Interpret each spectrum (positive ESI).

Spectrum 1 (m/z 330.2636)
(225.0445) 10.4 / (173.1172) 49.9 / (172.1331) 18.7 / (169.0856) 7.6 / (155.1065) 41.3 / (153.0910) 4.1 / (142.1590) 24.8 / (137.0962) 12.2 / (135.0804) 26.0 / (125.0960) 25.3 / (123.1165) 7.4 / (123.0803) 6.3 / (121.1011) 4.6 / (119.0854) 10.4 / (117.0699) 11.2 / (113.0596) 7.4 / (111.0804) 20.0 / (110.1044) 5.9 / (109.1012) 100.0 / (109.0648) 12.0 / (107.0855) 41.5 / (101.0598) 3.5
Ion formula C18H36NO4+; adduct and structure open. (p = 0.96). tR 470 s.
Assigned peaks: 107.0855 = C8H11+ | 109.0648 = C7H9O+ | 109.1012 = C8H13+ | 111.0804 = C7H11O+ | 113.0596 = C6H9O2+ | 117.0699 = C9H9+ | 119.0854 = C9H11+ | 125.0960 = C8H13O+ | 135.0804 = C9H11O+ | 153.0910 = C9H13O2+ | 155.1065 = C9H15O2+ | 169.0856 = C9H13O3+ | 172.1331 = C9H18NO2+ | 173.1172 = C9H17O3+

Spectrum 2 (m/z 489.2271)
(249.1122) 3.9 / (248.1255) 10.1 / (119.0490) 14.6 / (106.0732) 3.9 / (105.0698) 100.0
No annotation. tR 480 s.

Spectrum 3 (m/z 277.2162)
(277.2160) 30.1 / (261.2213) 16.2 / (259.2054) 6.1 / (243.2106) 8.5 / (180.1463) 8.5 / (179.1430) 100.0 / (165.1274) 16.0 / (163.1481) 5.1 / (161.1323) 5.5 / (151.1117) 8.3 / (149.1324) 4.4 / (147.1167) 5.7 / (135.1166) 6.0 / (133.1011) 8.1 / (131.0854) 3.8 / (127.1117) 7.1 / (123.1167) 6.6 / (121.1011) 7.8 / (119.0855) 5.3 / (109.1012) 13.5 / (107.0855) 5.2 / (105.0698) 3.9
Ion formula C18H29O2+; adduct and structure open. (p = 1.00). tR 465 s.
Assigned peaks: 107.0855 = C8H11+ | 109.1012 = C8H13+ | 119.0855 = C9H11+ | 127.1117 = C8H15O+ | 147.1167 = C11H15+ | 149.1324 = C11H17+ | 151.1117 = C10H15O+ | 161.1323 = C12H17+ | 163.1481 = C12H19+ | 165.1274 = C11H17O+ | 179.1430 = C12H19O+ loss of C6H10O | 259.2054 = C18H27O+ loss of H2O | 277.2160 = C18H29O2+ precursor

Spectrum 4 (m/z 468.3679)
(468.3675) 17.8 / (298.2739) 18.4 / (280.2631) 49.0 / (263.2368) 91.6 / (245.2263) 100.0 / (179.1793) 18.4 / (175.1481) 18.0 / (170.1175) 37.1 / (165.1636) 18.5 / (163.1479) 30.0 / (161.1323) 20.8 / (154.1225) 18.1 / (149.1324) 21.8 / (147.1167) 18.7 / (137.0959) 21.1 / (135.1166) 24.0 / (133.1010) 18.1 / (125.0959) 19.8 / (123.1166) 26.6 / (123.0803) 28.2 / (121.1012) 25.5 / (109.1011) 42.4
Tentative composition C27H50NO5+. (p = 0.83). tR 441 s.
Assigned peaks: 109.1011 = C8H13+ | 125.0959 = C8H13O+ | 147.1167 = C11H15+ | 149.1324 = C11H17+ | 154.1225 = C9H16NO+ | 161.1323 = C12H17+ | 163.1479 = C12H19+ | 165.1636 = C12H21+ | 170.1175 = C9H16NO2+ | 175.1481 = C13H19+ | 179.1793 = C13H23+ | 245.2263 = C18H29+ | 263.2368 = C18H31O+ | 280.2631 = C18H34NO+ | 298.2739 = C18H36NO2+ | 468.3675 = C27H50NO5+ precursor

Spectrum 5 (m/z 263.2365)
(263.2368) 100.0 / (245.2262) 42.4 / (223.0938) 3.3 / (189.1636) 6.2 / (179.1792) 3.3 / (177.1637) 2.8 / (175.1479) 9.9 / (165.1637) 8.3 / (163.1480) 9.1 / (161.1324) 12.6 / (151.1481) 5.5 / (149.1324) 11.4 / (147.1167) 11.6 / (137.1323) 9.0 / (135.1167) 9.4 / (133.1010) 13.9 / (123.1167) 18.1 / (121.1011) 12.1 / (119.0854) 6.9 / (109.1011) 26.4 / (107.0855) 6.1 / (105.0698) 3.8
Ion formula C18H31O+; adduct and structure open. This ion alone may not settle the call. (p = 0.92). tR 456 s.
Assigned peaks: 105.0698 = C8H9+ | 107.0855 = C8H11+ | 109.1011 = C8H13+ | 119.0854 = C9H11+ | 137.1323 = C10H17+ | 147.1167 = C11H15+ | 149.1324 = C11H17+ | 151.1481 = C11H19+ | 161.1324 = C12H17+ | 163.1480 = C12H19+ | 165.1637 = C12H21+ loss of C6H10O | 175.1479 = C13H19+ loss of C5H12O | 177.1637 = C13H21+ loss of C5H10O | 179.1792 = C13H23+ loss of C5H8O | 189.1636 = C14H21+ loss of C4H10O | 245.2262 = C18H29+ loss of H2O | 263.2368 = C18H31O+ precursor

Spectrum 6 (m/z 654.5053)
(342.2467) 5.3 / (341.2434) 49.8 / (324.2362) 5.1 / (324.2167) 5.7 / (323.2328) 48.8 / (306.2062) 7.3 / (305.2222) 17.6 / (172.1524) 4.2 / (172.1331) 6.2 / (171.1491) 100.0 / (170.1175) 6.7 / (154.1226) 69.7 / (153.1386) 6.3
No annotation. tR 441 s.

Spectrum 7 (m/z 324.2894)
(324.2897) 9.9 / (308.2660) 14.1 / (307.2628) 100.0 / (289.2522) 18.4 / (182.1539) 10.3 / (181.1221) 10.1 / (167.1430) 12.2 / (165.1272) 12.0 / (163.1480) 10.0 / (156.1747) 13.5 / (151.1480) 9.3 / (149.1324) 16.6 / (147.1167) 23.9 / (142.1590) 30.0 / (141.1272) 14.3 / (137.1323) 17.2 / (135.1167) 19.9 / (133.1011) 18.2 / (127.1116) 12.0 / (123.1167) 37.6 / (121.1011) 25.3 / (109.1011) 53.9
Ion formula C20H38NO2+; adduct and structure open. (p = 1.00). tR 461 s.
Assigned peaks: 109.1011 = C8H13+ | 127.1116 = C8H15O+ | 137.1323 = C10H17+ | 141.1272 = C9H17O+ | 147.1167 = C11H15+ | 149.1324 = C11H17+ | 151.1480 = C11H19+ | 156.1747 = C10H22N+ | 163.1480 = C12H19+ | 165.1272 = C11H17O+ | 167.1430 = C11H19O+ | 181.1221 = C11H17O2+ | 182.1539 = C11H20NO+ | 289.2522 = C20H33O+ loss of H2O + NH3 | 307.2628 = C20H35O2+ loss of NH3 | 324.2897 = C20H38NO2+ precursor

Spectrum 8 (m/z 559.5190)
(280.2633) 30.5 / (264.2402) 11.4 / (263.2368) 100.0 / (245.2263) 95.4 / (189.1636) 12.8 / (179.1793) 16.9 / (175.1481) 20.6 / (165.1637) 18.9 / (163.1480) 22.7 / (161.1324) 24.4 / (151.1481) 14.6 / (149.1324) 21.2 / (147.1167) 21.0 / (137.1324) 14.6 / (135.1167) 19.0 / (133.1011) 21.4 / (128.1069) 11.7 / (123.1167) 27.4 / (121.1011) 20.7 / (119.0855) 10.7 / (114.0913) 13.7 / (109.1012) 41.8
Ion formula C36H67N2O2+; adduct and structure open. (p = 0.97). tR 477 s.
Assigned peaks: 109.1012 = C8H13+ | 114.0913 = C6H12NO+ | 119.0855 = C9H11+ | 128.1069 = C7H14NO+ | 137.1324 = C10H17+ | 147.1167 = C11H15+ | 149.1324 = C11H17+ | 151.1481 = C11H19+ | 161.1324 = C12H17+ | 163.1480 = C12H19+ | 165.1637 = C12H21+ | 175.1481 = C13H19+ | 179.1793 = C13H23+ | 189.1636 = C14H21+ | 245.2263 = C18H29+ | 263.2368 = C18H31O+ | 280.2633 = C18H34NO+

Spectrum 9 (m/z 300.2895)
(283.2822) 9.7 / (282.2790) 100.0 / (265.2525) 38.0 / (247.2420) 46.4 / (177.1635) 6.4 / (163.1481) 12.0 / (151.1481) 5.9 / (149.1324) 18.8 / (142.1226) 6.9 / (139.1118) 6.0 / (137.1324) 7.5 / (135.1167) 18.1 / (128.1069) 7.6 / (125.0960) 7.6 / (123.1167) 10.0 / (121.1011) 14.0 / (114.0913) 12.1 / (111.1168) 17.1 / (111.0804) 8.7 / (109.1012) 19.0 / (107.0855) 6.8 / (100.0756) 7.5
Ion formula C18H38NO2+; adduct and structure open. (p = 1.00). tR 444 s.
Assigned peaks: 100.0756 = C5H10NO+ | 107.0855 = C8H11+ | 109.1012 = C8H13+ | 111.0804 = C7H11O+ | 111.1168 = C8H15+ | 114.0913 = C6H12NO+ | 125.0960 = C8H13O+ | 128.1069 = C7H14NO+ | 137.1324 = C10H17+ | 139.1118 = C9H15O+ | 142.1226 = C8H16NO+ | 149.1324 = C11H17+ | 151.1481 = C11H19+ | 163.1481 = C12H19+ | 247.2420 = C18H31+ loss of 2 H2O + NH3 | 265.2525 = C18H33O+ loss of H2O + NH3 | 282.2790 = C18H36NO+ loss of H2O

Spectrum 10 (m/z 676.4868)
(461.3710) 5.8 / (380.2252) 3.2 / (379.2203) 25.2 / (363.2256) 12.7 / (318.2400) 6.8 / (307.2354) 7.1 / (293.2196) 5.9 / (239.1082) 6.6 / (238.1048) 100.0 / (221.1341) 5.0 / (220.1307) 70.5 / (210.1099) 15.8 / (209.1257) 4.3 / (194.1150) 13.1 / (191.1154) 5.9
No annotation. tR 437 s.

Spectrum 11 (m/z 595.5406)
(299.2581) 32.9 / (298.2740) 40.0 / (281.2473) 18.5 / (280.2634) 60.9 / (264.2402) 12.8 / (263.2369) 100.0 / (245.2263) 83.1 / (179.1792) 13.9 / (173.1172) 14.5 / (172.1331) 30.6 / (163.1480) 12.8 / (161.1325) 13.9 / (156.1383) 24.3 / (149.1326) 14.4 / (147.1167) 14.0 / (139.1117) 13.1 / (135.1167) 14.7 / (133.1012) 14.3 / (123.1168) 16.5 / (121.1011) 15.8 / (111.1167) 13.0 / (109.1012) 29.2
Ion formula C36H71N2O4+; adduct and structure open. (p = 0.99). tR 453 s.
Assigned peaks: 109.1012 = C8H13+ | 111.1167 = C8H15+ | 139.1117 = C9H15O+ | 147.1167 = C11H15+ | 149.1326 = C11H17+ | 156.1383 = C9H18NO+ | 161.1325 = C12H17+ | 163.1480 = C12H19+ | 172.1331 = C9H18NO2+ | 173.1172 = C9H17O3+ | 179.1792 = C13H23+ | 245.2263 = C18H29+ | 263.2369 = C18H31O+ | 280.2634 = C18H34NO+ | 281.2473 = C18H33O2+ | 298.2740 = C18H36NO2+ | 299.2581 = C18H35O3+

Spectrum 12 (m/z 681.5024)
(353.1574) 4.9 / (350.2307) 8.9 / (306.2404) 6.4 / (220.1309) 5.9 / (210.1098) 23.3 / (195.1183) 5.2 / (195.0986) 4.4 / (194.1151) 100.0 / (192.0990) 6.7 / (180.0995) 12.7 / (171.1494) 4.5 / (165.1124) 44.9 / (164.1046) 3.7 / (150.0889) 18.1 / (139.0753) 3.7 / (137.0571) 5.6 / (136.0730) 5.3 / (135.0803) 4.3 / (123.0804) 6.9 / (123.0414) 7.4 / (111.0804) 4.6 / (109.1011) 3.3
Unknown. tR 467 s.

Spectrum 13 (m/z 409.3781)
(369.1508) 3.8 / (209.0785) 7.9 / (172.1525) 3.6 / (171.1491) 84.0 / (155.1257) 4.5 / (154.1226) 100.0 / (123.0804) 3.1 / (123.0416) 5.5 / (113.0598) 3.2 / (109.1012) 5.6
Ion C25H49N2O2+, likely [M+H]+ of C25H48N2O2; structure open. (p = 0.91). tR 477 s.
Assigned peaks: 109.1012 = C8H13+ | 154.1226 = C9H16NO+ | 171.1491 = C9H19N2O+

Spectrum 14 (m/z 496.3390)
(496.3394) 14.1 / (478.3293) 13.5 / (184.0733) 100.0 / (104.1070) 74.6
Fragments are those of a lysophosphatidylcholine. Mass fits LPC 16:0, C24H50NO7P, as [M+H]+. tR 437 s.
Assigned peaks: 104.1070 = C5H14NO+ | 184.0733 = C5H15NO4P+ | 478.3293 = C24H49NO6P+ loss of H2O | 496.3394 = C24H51NO7P+ precursor

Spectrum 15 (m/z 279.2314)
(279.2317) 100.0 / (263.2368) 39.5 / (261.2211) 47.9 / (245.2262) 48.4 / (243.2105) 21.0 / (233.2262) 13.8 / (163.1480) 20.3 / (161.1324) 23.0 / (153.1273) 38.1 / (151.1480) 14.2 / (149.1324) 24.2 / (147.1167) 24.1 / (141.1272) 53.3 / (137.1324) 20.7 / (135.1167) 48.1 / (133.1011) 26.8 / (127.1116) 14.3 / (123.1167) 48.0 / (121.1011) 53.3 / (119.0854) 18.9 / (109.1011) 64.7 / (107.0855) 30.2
Ion formula C18H31O2+; adduct and structure open. (p = 1.00). tR 438 s.
Assigned peaks: 107.0855 = C8H11+ | 109.1011 = C8H13+ | 119.0854 = C9H11+ | 127.1116 = C8H15O+ | 137.1324 = C10H17+ | 141.1272 = C9H17O+ | 147.1167 = C11H15+ | 149.1324 = C11H17+ | 151.1480 = C11H19+ | 153.1273 = C10H17O+ | 161.1324 = C12H17+ | 163.1480 = C12H19+ | 233.2262 = C17H29+ loss of CH2O2 | 243.2105 = C18H27+ loss of 2 H2O | 261.2211 = C18H29O+ loss of H2O | 279.2317 = C18H31O2+ precursor

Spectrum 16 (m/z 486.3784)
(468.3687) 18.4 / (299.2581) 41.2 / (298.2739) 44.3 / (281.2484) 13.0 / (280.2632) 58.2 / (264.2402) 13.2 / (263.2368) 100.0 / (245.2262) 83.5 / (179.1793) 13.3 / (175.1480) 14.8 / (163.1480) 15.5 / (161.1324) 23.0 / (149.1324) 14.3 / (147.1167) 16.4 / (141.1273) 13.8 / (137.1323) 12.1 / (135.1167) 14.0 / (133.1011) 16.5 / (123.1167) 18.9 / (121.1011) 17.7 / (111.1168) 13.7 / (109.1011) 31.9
Tentative composition C27H52NO6+. (p = 0.84). tR 441 s.
Assigned peaks: 109.1011 = C8H13+ | 111.1168 = C8H15+ | 137.1323 = C10H17+ | 141.1273 = C9H17O+ | 147.1167 = C11H15+ | 149.1324 = C11H17+ | 161.1324 = C12H17+ | 163.1480 = C12H19+ | 175.1480 = C13H19+ | 179.1793 = C13H23+ | 245.2262 = C18H29+ | 263.2368 = C18H31O+ | 280.2632 = C18H34NO+ | 281.2484 = C18H33O2+ | 298.2739 = C18H36NO2+ | 299.2581 = C18H35O3+ | 468.3687 = C27H50NO5+ loss of H2O

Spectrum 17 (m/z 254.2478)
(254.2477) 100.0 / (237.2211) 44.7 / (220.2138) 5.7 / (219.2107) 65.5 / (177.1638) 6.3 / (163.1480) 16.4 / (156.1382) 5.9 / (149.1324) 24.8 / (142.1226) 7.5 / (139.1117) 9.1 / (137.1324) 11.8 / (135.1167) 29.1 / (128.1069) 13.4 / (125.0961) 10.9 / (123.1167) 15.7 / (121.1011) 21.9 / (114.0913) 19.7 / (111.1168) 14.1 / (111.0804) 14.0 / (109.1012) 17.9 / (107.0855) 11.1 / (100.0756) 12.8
Ion formula C16H32NO+; adduct and structure open. (p = 1.00). tR 469 s.
Assigned peaks: 100.0756 = C5H10NO+ | 107.0855 = C8H11+ | 109.1012 = C8H13+ | 111.0804 = C7H11O+ | 111.1168 = C8H15+ | 114.0913 = C6H12NO+ | 125.0961 = C8H13O+ | 128.1069 = C7H14NO+ | 137.1324 = C10H17+ | 139.1117 = C9H15O+ | 142.1226 = C8H16NO+ | 156.1382 = C9H18NO+ loss of C7H14 | 177.1638 = C13H21+ loss of C3H11NO | 219.2107 = C16H27+ loss of H2O + NH3 | 237.2211 = C16H29O+ loss of NH3 | 254.2477 = C16H32NO+ precursor

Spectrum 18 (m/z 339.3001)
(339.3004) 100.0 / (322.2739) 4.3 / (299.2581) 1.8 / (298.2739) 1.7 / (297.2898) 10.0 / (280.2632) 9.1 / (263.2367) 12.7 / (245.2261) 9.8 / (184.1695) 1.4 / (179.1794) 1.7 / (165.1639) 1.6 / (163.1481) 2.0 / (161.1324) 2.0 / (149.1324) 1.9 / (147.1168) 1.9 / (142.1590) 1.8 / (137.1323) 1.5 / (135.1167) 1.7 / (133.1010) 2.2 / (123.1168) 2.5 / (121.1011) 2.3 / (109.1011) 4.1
Ion formula C20H39N2O2+; adduct and structure open. (p = 0.93). tR 452 s.
Assigned peaks: 109.1011 = C8H13+ | 137.1323 = C10H17+ | 142.1590 = C9H20N+ | 147.1168 = C11H15+ | 149.1324 = C11H17+ | 161.1324 = C12H17+ | 163.1481 = C12H19+ | 165.1639 = C12H21+ | 179.1794 = C13H23+ | 184.1695 = C11H22NO+ | 245.2261 = C18H29+ loss of C2H10N2O2 | 263.2367 = C18H31O+ loss of C2H8N2O | 280.2632 = C18H34NO+ loss of C2H5NO | 297.2898 = C18H37N2O+ loss of C2H2O | 298.2739 = C18H36NO2+ loss of C2H3N | 322.2739 = C20H36NO2+ loss of NH3 | 339.3004 = C20H39N2O2+ precursor

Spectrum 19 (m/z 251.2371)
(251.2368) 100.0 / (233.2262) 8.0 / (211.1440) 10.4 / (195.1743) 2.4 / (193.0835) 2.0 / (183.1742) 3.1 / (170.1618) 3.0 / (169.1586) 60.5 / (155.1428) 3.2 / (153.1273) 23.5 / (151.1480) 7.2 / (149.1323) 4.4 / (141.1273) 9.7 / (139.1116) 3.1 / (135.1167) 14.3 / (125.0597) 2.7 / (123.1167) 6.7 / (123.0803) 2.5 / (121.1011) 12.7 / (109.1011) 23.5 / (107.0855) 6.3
Ion formula C17H31O+; adduct and structure open. (p = 1.00). tR 438 s.
Assigned peaks: 107.0855 = C8H11+ | 109.1011 = C8H13+ | 139.1116 = C9H15O+ | 141.1273 = C9H17O+ | 149.1323 = C11H17+ | 151.1480 = C11H19+ | 153.1273 = C10H17O+ loss of C7H14 | 155.1428 = C10H19O+ loss of C7H12 | 169.1586 = C11H21O+ loss of C6H10 | 183.1742 = C12H23O+ loss of C5H8 | 195.1743 = C13H23O+ loss of C4H8 | 233.2262 = C17H29+ loss of H2O | 251.2368 = C17H31O+ precursor

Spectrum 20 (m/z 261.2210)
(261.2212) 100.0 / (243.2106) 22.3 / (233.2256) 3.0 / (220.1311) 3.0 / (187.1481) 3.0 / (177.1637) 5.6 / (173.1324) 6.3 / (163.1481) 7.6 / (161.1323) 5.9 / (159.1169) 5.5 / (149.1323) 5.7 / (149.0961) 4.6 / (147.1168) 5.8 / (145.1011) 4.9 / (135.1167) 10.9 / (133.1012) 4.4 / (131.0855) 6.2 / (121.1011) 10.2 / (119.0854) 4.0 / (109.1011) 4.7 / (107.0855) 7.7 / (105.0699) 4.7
Ion formula C18H29O+; adduct and structure open. (p = 1.00) Possibly an in-source product of scan 15. tR 438 s.
Assigned peaks: 105.0699 = C8H9+ | 107.0855 = C8H11+ | 109.1011 = C8H13+ | 119.0854 = C9H11+ | 131.0855 = C10H11+ | 145.1011 = C11H13+ | 147.1168 = C11H15+ | 149.0961 = C10H13O+ | 149.1323 = C11H17+ | 159.1169 = C12H15+ | 161.1323 = C12H17+ | 163.1481 = C12H19+ loss of C6H10O | 173.1324 = C13H17+ loss of C5H12O | 177.1637 = C13H21+ loss of C5H8O | 187.1481 = C14H19+ loss of C4H10O | 233.2256 = C17H29+ loss of CO | 243.2106 = C18H27+ loss of H2O | 261.2212 = C18H29O+ precursor

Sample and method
Organism or sample type: Streptomyces sp.
Mass spectrometer: Q Exactive
Sample: material: culture extract; medium: ISP-2 agar; extract: methanol; time: 14 days; method: C18 reversed phase, positive mode DDA, Q Exactive
Data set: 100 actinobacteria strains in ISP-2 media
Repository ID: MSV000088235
